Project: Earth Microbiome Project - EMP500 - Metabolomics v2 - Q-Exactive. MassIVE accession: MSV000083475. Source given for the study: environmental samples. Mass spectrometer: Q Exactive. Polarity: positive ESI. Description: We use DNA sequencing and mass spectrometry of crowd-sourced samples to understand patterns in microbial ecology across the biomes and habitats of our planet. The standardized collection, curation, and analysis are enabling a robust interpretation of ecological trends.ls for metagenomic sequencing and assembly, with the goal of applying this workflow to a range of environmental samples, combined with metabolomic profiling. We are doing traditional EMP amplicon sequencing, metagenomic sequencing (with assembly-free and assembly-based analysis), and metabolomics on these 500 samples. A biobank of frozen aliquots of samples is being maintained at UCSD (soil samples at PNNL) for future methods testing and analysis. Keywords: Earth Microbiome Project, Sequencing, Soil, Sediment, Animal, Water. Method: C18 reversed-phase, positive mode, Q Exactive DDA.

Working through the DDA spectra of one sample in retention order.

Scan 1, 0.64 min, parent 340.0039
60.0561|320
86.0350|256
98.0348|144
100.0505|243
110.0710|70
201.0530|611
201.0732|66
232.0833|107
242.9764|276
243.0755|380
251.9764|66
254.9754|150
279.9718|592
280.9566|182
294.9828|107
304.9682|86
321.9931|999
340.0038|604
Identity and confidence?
C11H11BrN5O3+; most likely C11H10BrN5O3 as [M+H]+. No structure assigned. Estimated probability 0.98.
Fragment ions: m/z 340.0038 C11H11BrN5O3+ (precursor); m/z 321.9931 C11H9BrN5O2+; m/z 294.9828 C10H8BrN4O2+; m/z 279.9718 C10H7BrN3O2+; m/z 254.9754 C9H8BrN2O2+; m/z 251.9764 C9H7BrN3O+; m/z 243.0755 C11H9N5O2+•; m/z 242.9764 C8H8BrN2O2+; m/z 232.0833 C10H10N5O2+; m/z 201.0530 C10H7N3O2+•; m/z 110.0710 C5H8N3+; m/z 100.0505 C3H6N3O+; m/z 98.0348 C3H4N3O+

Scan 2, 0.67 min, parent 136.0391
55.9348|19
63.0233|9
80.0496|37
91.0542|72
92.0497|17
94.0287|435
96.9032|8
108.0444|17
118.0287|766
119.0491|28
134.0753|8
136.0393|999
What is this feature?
The ion is C7H6NO2+. May be an in-source fragment. Estimated probability 0.99.
Fragment ions: m/z 136.0393 C7H6NO2+ (precursor); m/z 118.0287 C7H4NO+; m/z 94.0287 C5H4NO+; m/z 80.0496 C5H6N+

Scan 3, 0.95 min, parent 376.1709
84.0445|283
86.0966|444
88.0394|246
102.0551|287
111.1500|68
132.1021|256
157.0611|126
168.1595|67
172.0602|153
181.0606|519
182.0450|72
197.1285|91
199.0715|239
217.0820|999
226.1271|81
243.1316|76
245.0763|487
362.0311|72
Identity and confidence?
C15H26N3O8+; most likely C15H25N3O8 as [M+H]+. No structure assigned. Estimated probability 0.98.
Ranked candidates for C15H25N3O8 [M+H]+: Asp-Glu-Leu, CC(C)CC(NC(=O)C(CCC(=O)O)NC(=O)C(N)CC(=O)O)C(=O)O, p=0.10; Asp-Glu-Ile, CCC(C)C(NC(=O)C(CCC(=O)O)NC(=O)C(N)CC(=O)O)C(=O)O, p=0.07; Glu-Asp-Ile, CCC(C)C(NC(=O)C(CC(=O)O)NC(=O)C(N)CCC(=O)O)C(=O)O, p=0.04; not listed, p=0.79
Fragment ions: m/z 245.0763 C9H13N2O6+; m/z 217.0820 C8H13N2O5+; m/z 199.0715 C8H11N2O4+; m/z 197.1285 C10H17N2O2+; m/z 182.0450 C8H8NO4+; m/z 181.0606 C8H9N2O3+; m/z 172.0602 C7H10NO4+; m/z 157.0611 C6H9N2O3+; m/z 132.1021 C6H14NO2+; m/z 102.0551 C4H8NO2+; m/z 88.0394 C3H6NO2+; m/z 86.0966 C5H12N+; m/z 84.0445 C4H6NO+

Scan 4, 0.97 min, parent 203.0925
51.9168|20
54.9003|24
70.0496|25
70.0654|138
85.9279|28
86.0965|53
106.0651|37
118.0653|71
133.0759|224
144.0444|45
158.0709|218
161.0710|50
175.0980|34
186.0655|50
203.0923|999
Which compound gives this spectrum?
C10H11N4O+; most likely C10H10N4O as [M+H]+. No structure assigned. Estimated probability 0.91.
Fragment ions: m/z 203.0923 C10H11N4O+ (precursor); m/z 186.0655 C10H8N3O+; m/z 175.0980 C9H11N4+; m/z 161.0710 C9H9N2O+; m/z 158.0709 C9H8N3+; m/z 144.0444 C9H6NO+; m/z 133.0759 C8H9N2+; m/z 118.0653 C8H8N+; m/z 106.0651 C7H8N+; m/z 70.0654 C4H8N+

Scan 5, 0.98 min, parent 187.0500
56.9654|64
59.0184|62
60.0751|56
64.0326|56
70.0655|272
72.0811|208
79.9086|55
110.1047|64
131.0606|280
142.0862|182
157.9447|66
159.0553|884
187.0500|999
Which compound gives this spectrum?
The ion is C10H7N2O2+. Estimated probability 0.99.
Fragment ions: m/z 187.0500 C10H7N2O2+ (precursor); m/z 159.0553 C9H7N2O+; m/z 131.0606 C8H7N2+

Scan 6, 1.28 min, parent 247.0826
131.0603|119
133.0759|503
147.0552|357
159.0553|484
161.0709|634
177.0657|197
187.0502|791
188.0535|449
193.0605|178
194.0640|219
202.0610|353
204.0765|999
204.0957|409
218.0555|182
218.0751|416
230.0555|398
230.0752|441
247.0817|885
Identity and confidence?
C11H11N4O3+; most likely C11H10N4O3 as [M+H]+. No structure assigned. Estimated probability 0.96.
Ranked candidates for C11H10N4O3 [M+H]+: Cc1ccccc1NN=C1C(=O)NC(=O)N=C1O, p=0.10; OC1=NC(=C2CCN=C(O)c3[nH]ccc32)C(O)=N1, p=0.08; not listed, p=0.82
Fragment ions: m/z 247.0817 C11H11N4O3+ (precursor); m/z 230.0555 C11H8N3O3+; m/z 218.0555 C10H8N3O3+; m/z 204.0765 C10H10N3O2+; m/z 202.0610 C10H8N3O2+; m/z 193.0605 C9H9N2O3+; m/z 187.0502 C10H7N2O2+; m/z 177.0657 C9H9N2O2+; m/z 161.0709 C9H9N2O+; m/z 159.0553 C9H7N2O+; m/z 147.0552 C8H7N2O+; m/z 133.0759 C8H9N2+; m/z 131.0603 C8H7N2+

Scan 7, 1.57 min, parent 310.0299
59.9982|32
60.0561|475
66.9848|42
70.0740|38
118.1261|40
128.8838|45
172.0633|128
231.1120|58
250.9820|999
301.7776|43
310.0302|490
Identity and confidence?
C11H13BrN5O+; most likely C11H12BrN5O as [M+H]+. No structure assigned. Estimated probability 0.98.
Ranked candidates for C11H12BrN5O [M+H]+: Monobromoisophakellin, NC1=NC23CCCN2C(=O)c2[nH]cc(Br)c2C3N1, p=0.26; monobromophakellin, NC1=NC23CCCN2C(=O)c2cc(Br)cn2C3N1, p=0.04; not listed, p=0.70
Fragment ions: m/z 310.0302 C11H13BrN5O+ (precursor); m/z 250.9820 C10H8BrN2O+; m/z 172.0633 C10H8N2O+•

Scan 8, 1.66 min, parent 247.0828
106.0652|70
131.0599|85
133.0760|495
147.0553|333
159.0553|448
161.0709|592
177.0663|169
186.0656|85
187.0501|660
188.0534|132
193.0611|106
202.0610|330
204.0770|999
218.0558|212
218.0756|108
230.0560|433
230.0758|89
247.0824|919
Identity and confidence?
C11H11N4O3+; most likely C11H10N4O3 as [M+H]+. No structure assigned. Estimated probability 0.97.
Ranked candidates for C11H10N4O3 [M+H]+: Cc1ccccc1NN=C1C(=O)NC(=O)N=C1O, p=0.10; OC1=NC(=C2CCN=C(O)c3[nH]ccc32)C(O)=N1, p=0.08; not listed, p=0.82
Fragment ions: m/z 247.0824 C11H11N4O3+ (precursor); m/z 230.0560 C11H8N3O3+; m/z 218.0558 C10H8N3O3+; m/z 204.0770 C10H10N3O2+; m/z 202.0610 C10H8N3O2+; m/z 193.0611 C9H9N2O3+; m/z 187.0501 C10H7N2O2+; m/z 186.0656 C10H8N3O+; m/z 177.0663 C9H9N2O2+; m/z 161.0709 C9H9N2O+; m/z 159.0553 C9H7N2O+; m/z 147.0553 C8H7N2O+; m/z 133.0760 C8H9N2+; m/z 131.0599 C8H7N2+; m/z 106.0652 C7H8N+

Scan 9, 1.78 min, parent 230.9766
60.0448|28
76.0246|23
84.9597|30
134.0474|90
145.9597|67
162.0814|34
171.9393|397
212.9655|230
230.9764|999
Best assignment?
C7H8BrN2O2+; most likely C7H7BrN2O2 as [M+H]+. No structure assigned. Likely class: Carboxylic acids and derivatives. Estimated probability 0.98.
Ranked candidates for C7H7BrN2O2 [M+H]+: Mukanadin C, O=C1NCC(O)n2cc(Br)cc21, p=0.36; O=C1NCC(O)n2ccc(Br)c21, p=0.04; O=C1NC(CO)n2c(Br)ccc21 (in silico), p=0.03; not listed, p=0.57
Fragment ions: m/z 230.9764 C7H8BrN2O2+ (precursor); m/z 212.9655 C7H6BrN2O+; m/z 171.9393 C5H3BrNO+; m/z 145.9597 C4H5BrN+; m/z 134.0474 C7H6N2O+•; m/z 60.0448 C2H6NO+

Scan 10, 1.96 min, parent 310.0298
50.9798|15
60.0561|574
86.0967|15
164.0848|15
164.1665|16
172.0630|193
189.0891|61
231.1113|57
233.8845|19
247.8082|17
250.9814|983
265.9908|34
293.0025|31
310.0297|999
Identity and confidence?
C11H13BrN5O+; most likely C11H12BrN5O as [M+H]+. No structure assigned. Estimated probability 0.98.
Ranked candidates for C11H12BrN5O [M+H]+: Monobromoisophakellin, NC1=NC23CCCN2C(=O)c2[nH]cc(Br)c2C3N1, p=0.26; monobromophakellin, NC1=NC23CCCN2C(=O)c2cc(Br)cn2C3N1, p=0.04; not listed, p=0.70
Fragment ions: m/z 310.0297 C11H13BrN5O+ (precursor); m/z 250.9814 C10H8BrN2O+; m/z 172.0630 C10H8N2O+•

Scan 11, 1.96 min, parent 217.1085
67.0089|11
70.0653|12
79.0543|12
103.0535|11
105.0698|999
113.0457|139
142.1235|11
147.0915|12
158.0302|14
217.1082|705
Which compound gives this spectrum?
C11H13N4O+; most likely C11H12N4O as [M+H]+. No structure assigned. Estimated probability 0.87.
Fragment ions: m/z 217.1082 C11H13N4O+ (precursor); m/z 105.0698 C8H9+

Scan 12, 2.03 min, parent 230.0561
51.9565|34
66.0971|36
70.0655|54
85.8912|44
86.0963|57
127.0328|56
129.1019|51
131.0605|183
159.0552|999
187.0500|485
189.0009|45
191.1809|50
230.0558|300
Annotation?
The ion is C11H8N3O3+. Estimated probability 0.96.
Ranked candidates for C11H7N3O3 [M+H]+: 3-(5-hydroxy-2-oxo-1,3-dihydroimidazol-4-yl)indol-2-one, O=C1N=c2ccccc2=C1c1[nH]c(=O)[nH]c1O, p=0.19; 2-(5-hydroxy-2-oxo-1,3-dihydroimidazol-4-yl)indol-3-one, O=C1C(c2[nH]c(=O)[nH]c2O)=Nc2ccccc21, p=0.03; not listed, p=0.78
Fragment ions: m/z 230.0558 C11H8N3O3+ (precursor); m/z 187.0500 C10H7N2O2+; m/z 159.0552 C9H7N2O+; m/z 131.0605 C8H7N2+

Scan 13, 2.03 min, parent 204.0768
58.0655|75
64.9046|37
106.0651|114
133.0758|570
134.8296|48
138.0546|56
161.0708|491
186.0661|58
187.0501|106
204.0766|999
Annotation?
The ion is C10H10N3O2+. Estimated probability 1.00.
Fragment ions: m/z 204.0766 C10H10N3O2+ (precursor); m/z 187.0501 C10H7N2O2+; m/z 186.0661 C10H8N3O+; m/z 161.0708 C9H9N2O+; m/z 138.0546 C7H8NO2+; m/z 133.0758 C8H9N2+; m/z 106.0651 C7H8N+

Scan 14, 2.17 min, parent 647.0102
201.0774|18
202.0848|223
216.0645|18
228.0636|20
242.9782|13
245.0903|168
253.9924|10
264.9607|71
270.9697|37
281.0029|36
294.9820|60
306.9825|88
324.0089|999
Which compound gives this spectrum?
The ion is C22H21Br2N10O4+. Likely class: Pyrroloazepines. Estimated probability 0.98.
Fragment ions: m/z 324.0089 C11H11BrN5O2+; m/z 306.9825 C11H8BrN4O2+; m/z 294.9820 C10H8BrN4O2+; m/z 264.9607 C10H6BrN2O2+; m/z 245.0903 C11H11N5O2+•; m/z 202.0848 C10H10N4O+•

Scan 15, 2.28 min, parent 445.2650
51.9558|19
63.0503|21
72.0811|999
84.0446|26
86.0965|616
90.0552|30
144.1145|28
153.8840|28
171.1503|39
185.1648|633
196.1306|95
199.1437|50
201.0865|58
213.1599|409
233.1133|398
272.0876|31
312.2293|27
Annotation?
C20H37N4O7+; most likely C20H36N4O7 as [M+H]+. No structure assigned. Estimated probability 0.99.
Ranked candidates for C20H36N4O7 [M+H]+: CC(C)CC(N)C(=O)NC(C(=O)NC(C(=O)NC(CC(=O)O)C(=O)O)C(C)C)C(C)C (in silico), p=0.09; CC(C)CC(NC(=O)C(N)C(C)C)C(=O)NC(C(=O)NC(CC(=O)O)C(=O)O)C(C)C (in silico), p=0.04; not listed, p=0.87
Fragment ions: m/z 233.1133 C9H17N2O5+; m/z 213.1599 C11H21N2O2+; m/z 201.0865 C8H13N2O4+; m/z 199.1437 C10H19N2O2+; m/z 185.1648 C10H21N2O+; m/z 86.0965 C5H12N+; m/z 72.0811 C4H10N+

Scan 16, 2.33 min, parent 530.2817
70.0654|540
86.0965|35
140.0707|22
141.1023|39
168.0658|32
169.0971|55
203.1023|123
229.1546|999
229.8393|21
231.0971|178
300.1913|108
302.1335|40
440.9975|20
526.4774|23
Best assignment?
C23H40N5O9+; most likely C23H39N5O9 as [M+H]+. No structure assigned. Estimated probability 0.97.
Fragment ions: m/z 300.1913 C14H26N3O4+; m/z 231.0971 C9H15N2O5+; m/z 229.1546 C11H21N2O3+; m/z 203.1023 C8H15N2O4+; m/z 169.0971 C8H13N2O2+; m/z 70.0654 C4H8N+

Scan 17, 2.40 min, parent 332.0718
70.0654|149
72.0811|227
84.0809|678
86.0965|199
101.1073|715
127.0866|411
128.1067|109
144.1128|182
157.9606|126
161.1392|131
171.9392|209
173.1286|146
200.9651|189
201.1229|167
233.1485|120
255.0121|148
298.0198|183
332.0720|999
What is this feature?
C11H19BrN5O2+; most likely C11H18BrN5O2 as [M+H]+. No structure assigned. Likely class: Carboxylic acids and derivatives. Estimated probability 0.92.
Fragment ions: m/z 332.0720 C11H19BrN5O2+ (precursor); m/z 255.0121 C10H12BrN2O+; m/z 200.9651 C6H6BrN2O+; m/z 173.1286 C8H17N2O2+; m/z 171.9392 C5H3BrNO+; m/z 161.1392 C6H17N4O+; m/z 157.9606 C5H5BrN+; m/z 144.1128 C6H14N3O+; m/z 128.1067 C7H14NO+; m/z 127.0866 C6H11N2O+; m/z 101.1073 C5H13N2+; m/z 86.0965 C5H12N+; m/z 84.0809 C5H10N+; m/z 72.0811 C4H10N+; m/z 70.0654 C4H8N+

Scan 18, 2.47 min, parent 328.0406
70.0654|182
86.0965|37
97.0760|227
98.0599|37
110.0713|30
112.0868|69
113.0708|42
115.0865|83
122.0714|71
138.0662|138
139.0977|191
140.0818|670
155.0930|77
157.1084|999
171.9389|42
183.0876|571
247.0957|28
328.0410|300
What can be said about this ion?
C11H15BrN5O2+; most likely C11H14BrN5O2 as [M+H]+. No structure assigned. Estimated probability 0.91.
Ranked candidates for C11H14BrN5O2 [M+H]+: NC1=NC(CCCNC(=O)c2cc(Br)c[nH]2)C(=O)N1 (in silico), p=0.17; not listed, p=0.83
Fragment ions: m/z 328.0410 C11H15BrN5O2+ (precursor); m/z 183.0876 C7H11N4O2+; m/z 171.9389 C5H3BrNO+; m/z 157.1084 C6H13N4O+; m/z 155.0930 C6H11N4O+; m/z 140.0818 C6H10N3O+; m/z 139.0977 C6H11N4+; m/z 138.0662 C6H8N3O+; m/z 122.0714 C6H8N3+; m/z 115.0865 C5H11N2O+; m/z 113.0708 C5H9N2O+; m/z 112.0868 C5H10N3+; m/z 97.0760 C5H9N2+; m/z 70.0654 C4H8N+

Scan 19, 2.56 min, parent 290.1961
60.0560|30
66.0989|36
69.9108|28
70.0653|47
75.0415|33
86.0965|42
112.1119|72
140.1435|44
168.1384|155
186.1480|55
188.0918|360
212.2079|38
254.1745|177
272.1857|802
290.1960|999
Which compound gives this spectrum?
C14H28NO5+; most likely C14H27NO5 as [M+H]+. No structure assigned. Estimated probability 0.74.
Fragment ions: m/z 290.1960 C14H28NO5+ (precursor); m/z 272.1857 C14H26NO4+; m/z 254.1745 C14H24NO3+; m/z 188.0918 C8H14NO4+; m/z 186.1480 C10H20NO2+; m/z 168.1384 C10H18NO+; m/z 140.1435 C9H18N+; m/z 112.1119 C7H14N+; m/z 86.0965 C5H12N+; m/z 70.0653 C4H8N+

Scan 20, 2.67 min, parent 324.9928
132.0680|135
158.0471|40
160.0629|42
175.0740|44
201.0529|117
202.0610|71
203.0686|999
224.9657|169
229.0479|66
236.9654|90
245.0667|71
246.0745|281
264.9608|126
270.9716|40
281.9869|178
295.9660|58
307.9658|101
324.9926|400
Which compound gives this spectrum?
C11H10BrN4O3+; most likely C11H9BrN4O3 as [M+H]+. No structure assigned. Estimated probability 0.99.
Ranked candidates for C11H9BrN4O3 [M+H]+: O=C1NC(=O)C(=C2CCNC(=O)c3[nH]cc(Br)c32)N1, p=0.11; O=C1N=C(C2CCNC(=O)c3[nH]c(Br)cc32)C(=O)N1 (in silico), p=0.05; not listed, p=0.84
Fragment ions: m/z 324.9926 C11H10BrN4O3+ (precursor); m/z 307.9658 C11H7BrN3O3+; m/z 295.9660 C10H7BrN3O3+; m/z 281.9869 C10H9BrN3O2+; m/z 270.9716 C9H8BrN2O3+; m/z 264.9608 C10H6BrN2O2+; m/z 246.0745 C11H10N4O3+•; m/z 245.0667 C11H9N4O3+; m/z 236.9654 C9H6BrN2O+; m/z 224.9657 C8H6BrN2O+; m/z 203.0686 C10H9N3O2+•; m/z 202.0610 C10H8N3O2+; m/z 201.0529 C10H7N3O2+•; m/z 132.0680 C8H8N2+•
